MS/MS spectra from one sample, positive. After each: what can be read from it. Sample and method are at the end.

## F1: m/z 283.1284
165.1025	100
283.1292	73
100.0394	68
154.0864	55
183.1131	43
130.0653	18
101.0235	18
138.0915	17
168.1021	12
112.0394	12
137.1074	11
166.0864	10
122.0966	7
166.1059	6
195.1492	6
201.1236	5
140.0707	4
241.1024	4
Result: Composition C13H19N2O5+; not identified further. Possibly formed in the source. (p = 0.97). Retention 2.8 min.
Peak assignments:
m/z 100.0394 C4H6NO2+
m/z 101.0235 C4H5O3+
m/z 112.0394 C5H6NO2+
m/z 122.0966 C8H12N+
m/z 130.0653 C9H8N+
m/z 137.1074 C8H13N2+
m/z 138.0915 C8H12NO+
m/z 140.0707 C7H10NO2+
m/z 154.0864 C8H12NO2+
m/z 165.1025 C9H13N2O+
m/z 166.0864 C9H12NO2+
m/z 168.1021 C9H14NO2+
m/z 183.1131 C9H15N2O2+
m/z 195.1492 C11H19N2O+ (C2O4 lost)
m/z 283.1292 precursor

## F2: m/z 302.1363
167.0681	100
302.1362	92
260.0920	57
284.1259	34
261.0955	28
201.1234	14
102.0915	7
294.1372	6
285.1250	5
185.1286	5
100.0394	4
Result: C15H21NNaO4+; most likely C15H21NO4 as [M+Na]+. No structure assigned. Class: Organooxygen compounds. Another ion of the same compound would help confirm this. (p = 0.92). Retention 3.3 min.
Peak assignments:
m/z 100.0394 C4H6NO2+
m/z 102.0915 C5H12NO+
m/z 167.0681 C7H12NaO3+
m/z 284.1259 C15H19NNaO3+ (H2O lost)
m/z 302.1362 precursor

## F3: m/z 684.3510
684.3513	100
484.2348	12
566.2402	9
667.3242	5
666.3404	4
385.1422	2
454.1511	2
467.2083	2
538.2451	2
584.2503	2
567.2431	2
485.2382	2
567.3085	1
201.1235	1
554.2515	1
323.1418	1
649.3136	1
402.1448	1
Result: Formula only (level 4): C34H46FN7O7, [M+H]+. Retention 3.4 min.
Peak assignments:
m/z 323.1418 C17H16FN6+
m/z 385.1422 C18H18FN6O3+
m/z 454.1511 C22H21FN5O5+
m/z 554.2515 C27H33FN7O5+
m/z 566.2402 C29H33FN5O6+
m/z 584.2503 C29H35FN5O7+
m/z 649.3136 C34H42FN6O6+ (H2O + NH3 lost)
m/z 666.3404 C34H45FN7O6+ (H2O lost)
m/z 667.3242 C34H44FN6O7+ (NH3 lost)
m/z 684.3513 precursor

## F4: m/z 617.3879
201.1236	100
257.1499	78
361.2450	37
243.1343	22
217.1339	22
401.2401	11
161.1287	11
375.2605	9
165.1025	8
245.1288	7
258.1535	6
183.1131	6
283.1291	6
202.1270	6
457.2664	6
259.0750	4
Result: C28H53N6O9+; most likely C28H52N6O9 as [M+H]+. No structure assigned. Class: Fatty Acyls. (p = 0.99). Retention 3.1 min.
Peak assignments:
m/z 161.1287 C7H17N2O2+
m/z 165.1025 C9H13N2O+
m/z 183.1131 C9H15N2O2+
m/z 217.1339 C13H17N2O+
m/z 243.1343 C11H19N2O4+
m/z 245.1288 C14H17N2O2+
m/z 257.1499 C12H21N2O4+
m/z 259.0750 C18H11O2+
m/z 283.1291 C13H19N2O5+
m/z 361.2450 C16H33N4O5+
m/z 375.2605 C17H35N4O5+
m/z 401.2401 C18H33N4O6+
m/z 457.2664 C21H37N4O7+

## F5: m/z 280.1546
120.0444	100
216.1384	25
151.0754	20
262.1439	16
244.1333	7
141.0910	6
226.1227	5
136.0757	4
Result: Composition C15H22NO4+; not identified further. Class: Organooxygen compounds. (p = 1.00). Retention 3.3 min.
Peak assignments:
m/z 120.0444 C7H6NO+
m/z 136.0757 C8H10NO+
m/z 141.0910 C8H13O2+
m/z 151.0754 C9H11O2+
m/z 216.1384 C14H18NO+ (CH2O2 + H2O lost)
m/z 226.1227 C15H16NO+ (3 H2O lost)
m/z 244.1333 C15H18NO2+ (2 H2O lost)
m/z 262.1439 C15H20NO3+ (H2O lost)

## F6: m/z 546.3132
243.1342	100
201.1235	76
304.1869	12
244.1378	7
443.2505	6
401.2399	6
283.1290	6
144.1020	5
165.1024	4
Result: C24H44N5O9+; most likely C24H43N5O9 as [M+H]+. No structure assigned. Class: Fatty Acyls. (p = 0.95). Retention 2.8 min.
Peak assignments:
m/z 144.1020 C7H14NO2+
m/z 165.1024 C9H13N2O+
m/z 243.1342 C11H19N2O4+
m/z 283.1290 C13H19N2O5+
m/z 304.1869 C13H26N3O5+
m/z 401.2399 C18H33N4O6+
m/z 443.2505 C20H35N4O7+
Candidates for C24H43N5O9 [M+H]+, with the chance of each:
CC(=O)N(O)CCCCCNC(=O)CCC(=O)N(O)CCCCCNC(=O)CCC(=O)N(O)CCCC=O (in silico), p=0.16
CC(=O)N(O)CCCCCNC(=O)CCC(=O)N(O)CCCCCNC(=O)CCC(=O)NCCCC(=O)O (in silico), p=0.04
other, p=0.80

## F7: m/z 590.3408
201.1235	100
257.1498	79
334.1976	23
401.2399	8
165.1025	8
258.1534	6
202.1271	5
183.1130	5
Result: Level 3: related to the [M+H]+ ion of MFO-1, CC(=O)N(O)CCCCCNC(=O)CCC(=O)N(O)CCCCCNC(=O)CCC(=O)N(O)CCCCC(=O)O, with +CH2 (+14.0157 Da). Formula C26H47N5O10, [M+H]+. The formula is firmer than the structure. Retention 3.1 min.
Peak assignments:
m/z 165.1025 C9H13N2O+
m/z 183.1130 C9H15N2O2+
m/z 257.1498 C12H21N2O4+
m/z 334.1976 C14H28N3O6+
m/z 401.2399 C18H33N4O6+

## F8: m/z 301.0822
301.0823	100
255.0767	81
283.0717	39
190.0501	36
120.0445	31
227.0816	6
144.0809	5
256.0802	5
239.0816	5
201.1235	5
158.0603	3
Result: C15H13N2O5+; most likely C15H12N2O5 as [M+H]+. No structure assigned. (p = 0.84). Retention 3.5 min.
Peak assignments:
m/z 120.0445 C7H6NO+
m/z 144.0809 C10H10N+
m/z 158.0603 C10H8NO+
m/z 190.0501 C10H8NO3+
m/z 227.0816 C13H11N2O2+ (C2H2O3 lost)
m/z 239.0816 C14H11N2O2+ (CH2O3 lost)
m/z 255.0767 C14H11N2O3+ (CH2O2 lost)
m/z 283.0717 C15H11N2O4+ (H2O lost)
m/z 301.0823 precursor

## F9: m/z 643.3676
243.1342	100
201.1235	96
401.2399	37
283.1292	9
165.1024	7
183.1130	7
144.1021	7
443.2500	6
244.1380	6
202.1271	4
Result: Level 4: C29H50N6O10 | [M+H]+. Retention 3.2 min.
Peak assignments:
m/z 144.1021 C7H14NO2+
m/z 165.1024 C9H13N2O+
m/z 183.1130 C9H15N2O2+
m/z 243.1342 C11H19N2O4+
m/z 283.1292 C13H19N2O5+
m/z 401.2399 C18H33N4O6+
m/z 443.2500 C20H35N4O7+

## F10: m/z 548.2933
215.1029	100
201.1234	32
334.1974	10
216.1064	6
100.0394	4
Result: Ion C23H42N5O10+; neutral C23H41N5O10, RDBE 6; structure open. Retention 3.3 min.
Peak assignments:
m/z 100.0394 C4H6NO2+
m/z 215.1029 C9H15N2O4+
m/z 334.1974 C14H28N3O6+

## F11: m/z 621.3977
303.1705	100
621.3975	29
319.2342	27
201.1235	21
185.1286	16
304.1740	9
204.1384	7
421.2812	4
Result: C31H53N6O7+; most likely C31H52N6O7 as [M+H]+. No structure assigned. Class: Benzene and substituted derivatives. (p = 0.91). Retention 3.2 min.
Peak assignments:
m/z 185.1286 C9H17N2O2+
m/z 204.1384 C13H18NO+
m/z 303.1705 C17H23N2O3+
m/z 319.2342 C14H31N4O4+
m/z 421.2812 C22H37N4O4+
m/z 621.3975 precursor

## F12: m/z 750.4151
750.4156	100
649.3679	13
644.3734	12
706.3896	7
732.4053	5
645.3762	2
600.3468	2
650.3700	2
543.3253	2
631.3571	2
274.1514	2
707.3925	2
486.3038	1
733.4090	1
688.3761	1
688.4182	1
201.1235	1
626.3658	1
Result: C40H54F2N7O5+ fits the precursor and fragments; [M+H]+ of C40H53F2N7O5. Structure not assigned. Retention 3.1 min.
Peak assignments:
m/z 688.4182 C38H54N7O5+ (C2F2 lost)
m/z 706.3896 C38H50F2N7O4+ (C2H4O lost)
m/z 732.4053 C40H52F2N7O4+ (H2O lost)
m/z 750.4156 precursor

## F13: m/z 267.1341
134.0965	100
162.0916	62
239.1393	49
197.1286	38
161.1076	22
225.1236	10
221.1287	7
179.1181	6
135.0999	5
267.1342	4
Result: Composition C13H19N2O4+; not identified further. Class: Carboxylic acids and derivatives. (p = 0.98). Retention 3.0 min.
Peak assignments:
m/z 134.0965 C9H12N+
m/z 161.1076 C10H13N2+
m/z 162.0916 C10H12NO+
m/z 179.1181 C10H15N2O+ (C3H4O3 lost)
m/z 197.1286 C10H17N2O2+ (C3H2O2 lost)
m/z 221.1287 C12H17N2O2+ (CH2O2 lost)
m/z 225.1236 C11H17N2O3+ (C2H2O lost)
m/z 239.1393 C12H19N2O3+ (CO lost)
m/z 267.1342 precursor

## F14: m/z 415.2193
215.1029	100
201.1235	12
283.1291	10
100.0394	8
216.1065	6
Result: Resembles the [M+H]+ spectrum of Bisucaberin (O=C1CCC(=O)N(O)CCCCCNC(=O)CCC(=O)N(O)CCCCCN1, m/z 401.2395); the precursor differs by +O -H2. So [M+H]+ of C18H30N4O7. The link is tentative. Retention 3.4 min.
Peak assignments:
m/z 100.0394 C4H6NO2+
m/z 215.1029 C9H15N2O4+
m/z 283.1291 C13H19N2O5+

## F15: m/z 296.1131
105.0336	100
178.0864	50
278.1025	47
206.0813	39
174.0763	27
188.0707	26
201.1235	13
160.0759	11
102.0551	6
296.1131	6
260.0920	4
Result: C14H18NO6+; most likely C14H17NO6 as [M+H]+. No structure assigned. (p = 1.00). Retention 3.1 min.
Peak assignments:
m/z 102.0551 C4H8NO2+
m/z 105.0336 C7H5O+
m/z 160.0759 C10H10NO+
m/z 174.0763 C7H12NO4+
m/z 178.0864 C10H12NO2+
m/z 188.0707 C11H10NO2+
m/z 206.0813 C11H12NO3+ (C3H6O3 lost)
m/z 260.0920 C14H14NO4+ (2 H2O lost)
m/z 278.1025 C14H16NO5+ (H2O lost)
m/z 296.1131 precursor

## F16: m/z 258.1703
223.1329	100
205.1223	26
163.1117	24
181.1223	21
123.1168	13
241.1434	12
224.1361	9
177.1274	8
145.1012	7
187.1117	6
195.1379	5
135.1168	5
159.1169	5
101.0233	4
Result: Composition C13H24NO4+; not identified further. (p = 1.00). Retention 3.4 min.
Peak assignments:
m/z 101.0233 C4H5O3+
m/z 123.1168 C9H15+
m/z 135.1168 C10H15+
m/z 145.1012 C11H13+
m/z 159.1169 C12H15+ (CH9NO4 lost)
m/z 163.1117 C11H15O+ (C2H9NO3 lost)
m/z 177.1274 C12H17O+ (CH7NO3 lost)
m/z 181.1223 C11H17O2+ (C2H7NO2 lost)
m/z 187.1117 C13H15O+ (H9NO3 lost)
m/z 195.1379 C12H19O2+ (CH5NO2 lost)
m/z 205.1223 C13H17O2+ (2 H2O + NH3 lost)
m/z 223.1329 C13H19O3+ (H2O + NH3 lost)
m/z 241.1434 C13H21O4+ (NH3 lost)

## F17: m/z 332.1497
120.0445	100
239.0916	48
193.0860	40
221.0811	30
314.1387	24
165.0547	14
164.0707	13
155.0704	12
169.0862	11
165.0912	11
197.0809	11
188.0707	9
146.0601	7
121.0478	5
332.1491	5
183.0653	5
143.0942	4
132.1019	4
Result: C18H22NO5+; most likely C18H21NO5 as [M+H]+. No structure assigned. (p = 0.94). Retention 3.4 min.
Peak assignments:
m/z 120.0445 C7H6NO+
m/z 132.1019 C6H14NO2+
m/z 146.0601 C9H8NO+
m/z 155.0704 C8H11O3+
m/z 164.0707 C9H10NO2+
m/z 165.0547 C9H9O3+
m/z 165.0912 C10H13O2+
m/z 169.0862 C9H13O3+
m/z 183.0653 C9H11O4+
m/z 188.0707 C11H10NO2+
m/z 193.0860 C11H13O3+
m/z 197.0809 C10H13O4+
m/z 221.0811 C12H13O4+
m/z 239.0916 C12H15O5+ (C6H7N lost)
m/z 314.1387 C18H20NO4+ (H2O lost)
m/z 332.1491 precursor

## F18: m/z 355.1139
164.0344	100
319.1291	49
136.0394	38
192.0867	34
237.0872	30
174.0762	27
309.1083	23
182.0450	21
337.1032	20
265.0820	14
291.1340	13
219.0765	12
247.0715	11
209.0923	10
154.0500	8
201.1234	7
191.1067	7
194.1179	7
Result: C15H19N2O8+; most likely C15H18N2O8 as [M+H]+. No structure assigned. (p = 0.96). Retention 3.3 min.
Peak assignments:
m/z 136.0394 C7H6NO2+
m/z 154.0500 C7H8NO3+
m/z 164.0344 C8H6NO3+
m/z 174.0762 C7H12NO4+
m/z 182.0450 C8H8NO4+
m/z 191.1067 C12H15O2+
m/z 192.0867 C7H14NO5+
m/z 194.1179 C11H16NO2+
m/z 209.0923 C10H13N2O3+
m/z 219.0765 C11H11N2O3+
m/z 237.0872 C11H13N2O4+
m/z 247.0715 C12H11N2O4+
m/z 265.0820 C12H13N2O5+ (C3H6O3 lost)
m/z 309.1083 C14H17N2O6+ (CH2O2 lost)
m/z 337.1032 C15H17N2O7+ (H2O lost)

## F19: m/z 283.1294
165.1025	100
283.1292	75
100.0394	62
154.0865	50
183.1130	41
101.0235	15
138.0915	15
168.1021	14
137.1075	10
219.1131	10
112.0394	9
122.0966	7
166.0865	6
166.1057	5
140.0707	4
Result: Composition C13H19N2O5+; not identified further. (p = 0.97). Retention 3.6 min.
Peak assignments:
m/z 100.0394 C4H6NO2+
m/z 101.0235 C4H5O3+
m/z 112.0394 C5H6NO2+
m/z 122.0966 C8H12N+
m/z 137.1075 C8H13N2+
m/z 138.0915 C8H12NO+
m/z 140.0707 C7H10NO2+
m/z 154.0865 C8H12NO2+
m/z 165.1025 C9H13N2O+
m/z 166.0865 C9H12NO2+
m/z 168.1021 C9H14NO2+
m/z 183.1130 C9H15N2O2+
m/z 219.1131 C12H15N2O2+ (CH2O2 + H2O lost)
m/z 283.1292 precursor

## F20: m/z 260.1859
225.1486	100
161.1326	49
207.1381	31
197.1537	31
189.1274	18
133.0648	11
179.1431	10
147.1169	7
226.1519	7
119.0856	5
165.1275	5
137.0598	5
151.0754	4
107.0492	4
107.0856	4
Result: Level 3: related to the [M+CH3CN+H]+ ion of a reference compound, CCCCCCC(O)CC=CC(=O)O, with +H2O (+18.0106 Da). Ion formula C13H26NO4+. Treat the relationship as a lead only. Retention 3.2 min.
Peak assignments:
m/z 107.0492 C7H7O+
m/z 107.0856 C8H11+
m/z 119.0856 C9H11+
m/z 133.0648 C9H9O+
m/z 137.0598 C8H9O2+
m/z 147.1169 C11H15+
m/z 161.1326 C12H17+ (CH9NO4 lost)
m/z 165.1275 C11H17O+ (C2H9NO3 lost)
m/z 179.1431 C12H19O+ (CH7NO3 lost)
m/z 189.1274 C13H17O+ (H9NO3 lost)
m/z 197.1537 C12H21O2+ (CH5NO2 lost)
m/z 207.1381 C13H19O2+ (2 H2O + NH3 lost)
m/z 225.1486 C13H21O3+ (H2O + NH3 lost)

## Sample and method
Source: Streptomyces sp.
Mass spectrometer: Q Exactive
Time: 14 days
Material: culture extract
Medium: ISP-2 agar
Method: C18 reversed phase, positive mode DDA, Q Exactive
Extract: methanol
Data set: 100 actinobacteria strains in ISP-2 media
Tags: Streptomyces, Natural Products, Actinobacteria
